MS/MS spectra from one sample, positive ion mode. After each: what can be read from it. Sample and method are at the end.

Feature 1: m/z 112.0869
54.0342,3% "C3H4N+ (loss of C2H6N2)"
56.0498,2% "C3H6N+ (loss of C2H4N2)"
58.0654,2% "C3H8N+ (loss of C2H2N2)"
68.0496,4% "C4H6N+ (loss of CH4N2)"
69.0449,2% "C3H5N2+ (loss of C2H5N)"
70.0652,24% "C4H8N+ (loss of CH2N2)"
71.0604,11% "C3H7N2+ (loss of C2H3N)"
71.0684,2%
84.0558,1% "C3H6N3+ (loss of C2H4)"
84.0809,2%
85.0760,9% "C4H9N2+ (loss of HCN)"
89.0016,3%
95.0240,3%
95.0604,11% "C5H7N2+ (loss of NH3)"
96.0443,2%
97.0637,2%
100.0112,1%
112.0870,100% "C5H10N3+ precursor"
-> Composition C5H10N3+; not identified further. RT = 4.4 min

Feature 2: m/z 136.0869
54.0342,4% "C3H4N+ (loss of C4H6N2)"
56.0497,3% "C3H6N+ (loss of C4H4N2)"
68.0496,16% "C4H6N+ (loss of C3H4N2)"
81.0447,2% "C4H5N2+ (loss of C3H5N)"
91.0543,22%
94.0400,3% "C4H4N3+ (loss of C3H6)"
94.0654,3% "C6H8N+ (loss of CH2N2)"
95.0605,25% "C5H7N2+ (loss of C2H3N)"
96.0683,22%
108.0558,2% "C5H6N3+ (loss of C2H4)"
108.0807,3%
109.0106,3%
109.0761,33% "C6H9N2+ (loss of HCN)"
118.0652,8%
119.0356,5%
119.0491,5%
119.0604,6% "C7H7N2+ (loss of NH3)"
136.0869,100% "C7H10N3+ precursor"
-> Composition C7H10N3+; not identified further. RT = 4.4 min

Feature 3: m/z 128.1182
55.0546,17% "C4H7+ (loss of C2H7N3)"
56.0497,3%
57.0451,4%
58.0653,5% "C3H8N+ (loss of C3H6N2)"
59.0607,5% "C2H7N2+ (loss of C4H7N)"
70.0652,65% "C4H8N+ (loss of C2H6N2)"
72.0809,2%
82.0651,53% "C5H8N+ (loss of CH6N2)"
83.0604,2%
84.0808,5% "C5H10N+ (loss of CH4N2)"
85.0395,3%
85.0759,13% "C4H9N2+ (loss of C2H5N)"
86.0601,6%
86.0964,3%
100.0757,14%
111.0553,2%
111.0916,100% "C6H11N2+ (loss of NH3)"
128.1182,17% "C6H14N3+ precursor"
-> Likely formula C6H13N3 ([M+H]+, ion C6H14N3+). RT = 4.5 min.
Chance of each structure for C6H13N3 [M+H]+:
  2-(2-methyl-4,5-dihydroimidazol-1-yl)ethanamine, CC1=NCCN1CCN (23%)
  (2-methyl-1,4,5,6-tetrahydropyrimidin-6-yl)methanamine, CC1=NCCC(CN)N1 (6%)
  2,6-dimethyl-1,4,5,6-tetrahydropyrimidin-4-amine, CC1=NC(N)CC(C)N1 (4%)
  none of these (67%)

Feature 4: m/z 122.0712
54.0342,7% "C3H4N+ (loss of C3H4N2)"
67.0292,1%
68.0496,3% "C4H6N+ (loss of C2H2N2)"
70.0652,1%
79.0542,1%
80.0494,1% "C5H6N+ (loss of CH2N2)"
81.0447,15% "C4H5N2+ (loss of C2H3N)"
82.0526,6%
94.0651,3%
95.0603,12% "C5H7N2+ (loss of HCN)"
105.0447,3% "C6H5N2+ (loss of NH3)"
105.0699,7%
107.0477,1%
107.0730,1%
122.0712,100% "C6H8N3+ precursor"
-> Composition C6H8N3+; not identified further. RT = 4.5 min

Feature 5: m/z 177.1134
68.0496,20% "C4H6N+"
70.0652,14% "C4H8N+"
88.0215,21%
91.0542,24% "C7H7+ (loss of C2H6N4)"
95.0604,48% "C5H7N2+ (loss of C4H6N2)"
96.0556,29% "C4H6N3+ (loss of C5H7N)"
105.0701,15%
109.0761,20% "C6H9N2+ (loss of C3H4N2)"
110.0713,72% "C5H8N3+ (loss of C4H5N)"
112.0871,18% "C5H10N3+ (loss of C4H3N)"
119.0492,22%
120.0558,15% "C6H6N3+ (loss of C3H7N)"
130.0653,12%
132.0808,78%
135.0664,16% "C6H7N4+ (loss of C3H6)"
136.0869,100% "C7H10N3+ (loss of C2H3N)"
137.0821,90% "C6H9N4+ (loss of C3H4)"
161.0822,30% "C8H9N4+ (loss of CH4)"
-> Tentative composition C9H13N4+. RT = 4.5 min

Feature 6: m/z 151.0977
56.0498,6% "C3H6N+ (loss of C4H5N3)"
58.0654,5% "C3H8N+ (loss of C4H3N3)"
67.0292,5% "C3H3N2+ (loss of C4H8N2)"
68.0496,20% "C4H6N+ (loss of C3H5N3)"
69.0448,15% "C3H5N2+ (loss of C4H6N2)"
81.0447,4% "C4H5N2+ (loss of C3H6N2)"
82.0651,7% "C5H8N+ (loss of C2H3N3)"
83.0603,14% "C4H7N2+ (loss of C3H4N2)"
84.0556,6% "C3H6N3+ (loss of C4H5N)"
93.0447,6% "C5H5N2+ (loss of C2H6N2)"
96.0556,5% "C4H6N3+ (loss of C3H5N)"
108.0556,4%
109.0760,13% "C6H9N2+ (loss of CH2N2)"
110.0713,61% "C5H8N3+ (loss of C2H3N)"
111.0791,100%
124.0869,20% "C6H10N3+ (loss of HCN)"
134.0712,14% "C7H8N3+ (loss of NH3)"
151.0975,92% "C7H11N4+ precursor"
-> Composition C7H11N4+; not identified further. RT = 4.5 min

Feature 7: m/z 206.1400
56.0498,26% "C3H6N+"
83.0604,21% "C4H7N2+"
95.0604,27% "C5H7N2+"
97.0760,20% "C5H9N2+"
109.0759,23% "C6H9N2+ (loss of C4H7N3)"
110.0712,24% "C5H8N3+ (loss of C5H8N2)"
112.0867,28% "C5H10N3+ (loss of C5H6N2)"
122.0712,34% "C6H8N3+ (loss of C4H8N2)"
123.0915,20% "C7H11N2+ (loss of C3H5N3)"
124.0871,39% "C6H10N3+ (loss of C4H6N2)"
146.0600,30%
148.0865,34% "C8H10N3+ (loss of C2H6N2)"
163.0976,25% "C8H11N4+ (loss of C2H5N)"
164.0932,56% "C7H10N5+ (loss of C3H6)"
164.1178,20% "C9H14N3+ (loss of CH2N2)"
165.1133,42% "C8H13N4+ (loss of C2H3N)"
189.1138,32% "C10H13N4+ (loss of NH3)"
206.1399,100% "C10H16N5+ precursor"
-> Tentative composition C10H16N5+. RT = 4.5 min

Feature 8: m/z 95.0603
54.0342,29% "C3H4N+ (loss of C2H3N)"
55.0421,1%
55.0545,1%
66.0339,2% "C4H4N+ (loss of CH3N)"
67.0293,1% "C3H3N2+ (loss of C2H4)"
67.0543,2%
68.0496,22% "C4H6N+ (loss of HCN)"
78.0339,5% "C5H4N+ (loss of NH3)"
95.0603,100% "C5H7N2+ precursor"
-> Composition C5H7N2+; not identified further. RT = 4.6 min

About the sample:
Source: Mus musculus
MS platform: Q Exactive
Preparation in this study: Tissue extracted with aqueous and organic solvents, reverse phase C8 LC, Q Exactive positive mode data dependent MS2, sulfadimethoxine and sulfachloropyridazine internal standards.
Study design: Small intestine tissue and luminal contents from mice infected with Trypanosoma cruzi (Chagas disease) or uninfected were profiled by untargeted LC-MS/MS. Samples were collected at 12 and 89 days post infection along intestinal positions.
Sample: material: small intestine contents; treatment: Trypanosoma cruzi infection; time: 12 days post infection; method: C8 reverse phase, positive mode, Q Exactive ddMS2
Project: Mice GIMap Small-Intestine Positive
